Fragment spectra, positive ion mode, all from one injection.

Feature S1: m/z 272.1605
70.0669 (41) C4H8N+, 120.0812 (100) C8H10N+, 121.0845 (12), 127.0865 (58) C6H11N2O+, 129.0212 (8),
147.0327 (10), 149.0570 (7) C4H9N2O4+, 155.0792 (15), 165.0446 (8), 166.0860 (33) C9H12NO2+,
173.0131 (14), 191.0239 (16), 215.1393 (23) C10H19N2O3+, 255.1352 (7) C12H19N2O4+
Call: Ion C12H22N3O4+, likely [M+H]+ of C12H21N3O4; structure open. (p = 0.98). Retention time: 0.5 min.
Possible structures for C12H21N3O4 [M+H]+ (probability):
Gly-Pro-Val, CC(C)C(NC(=O)C1CCCN1C(=O)CN)C(=O)O, p=0.50
other, p=0.50

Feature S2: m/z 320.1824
69.0717 (2), 72.0815 (2), 86.0971 (44) C5H12N+, 87.0578 (2), 120.0797 (9) C8H10N+,
128.1082 (18) C7H14NO+, 143.1196 (3), 166.0882 (5) C9H12NO2+, 173.0131 (3), 173.1295 (100) C8H17N2O2+,
174.1295 (5) C12H16N+, 191.0240 (3), 215.1402 (3), 219.0572 (2)
Call: Ion C13H26N3O6+, likely [M+H]+ of C13H25N3O6; structure open. (p = 0.99). Retention time: 0.6 min.
Possible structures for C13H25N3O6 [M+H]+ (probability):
Ser-Ile-Thr, CCC(C)C(NC(=O)C(N)CO)C(=O)NC(C(=O)O)C(C)O, p=0.26
Ser-Leu-Thr, CC(C)CC(NC(=O)C(N)CO)C(=O)NC(C(=O)O)C(C)O, p=0.11
other, p=0.63

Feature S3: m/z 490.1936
120.0807 (15) C8H10N+, 132.0803 (11) C9H10N+, 143.0580 (5), 166.0865 (21) C9H12NO2+, 178.0865 (13) C10H12NO2+,
244.0976 (15) C14H14NO3+, 246.1113 (5) C14H16NO3+, 264.1241 (31) C14H18NO4+, 265.1256 (5), 292.1186 (45) C15H18NO5+,
293.1191 (6), 310.1291 (100) C15H20NO6+, 311.1328 (17), 472.1837 (9) C21H30NO11+
Call: Ion C21H32NO12+, likely [M+H]+ of C21H31NO12; structure open. (p = 0.99). Retention time: 0.6 min.
Possible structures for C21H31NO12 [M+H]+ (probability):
O=C(O)C(Cc1ccccc1)NCC1(O)OCC(O)C(OC2OC(CO)C(O)C(O)C2O)C1O, p=0.24
O=C(O)C(Cc1ccccc1)NCC1(O)OC(CO)C(OC2OC(CO)C(O)C(O)C2O)C1O (in silico), p=0.06
other, p=0.70

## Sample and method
Species: Homo sapiens
Acquired on: maXis
Preparation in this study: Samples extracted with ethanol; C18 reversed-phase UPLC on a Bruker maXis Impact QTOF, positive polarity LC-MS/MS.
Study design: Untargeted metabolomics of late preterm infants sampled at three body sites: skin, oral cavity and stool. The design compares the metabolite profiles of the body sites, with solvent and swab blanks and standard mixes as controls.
Material: oral cavity swab
Method: C18 RP-UPLC maXis Impact positive mode
Clinical group: healthy late preterm infant
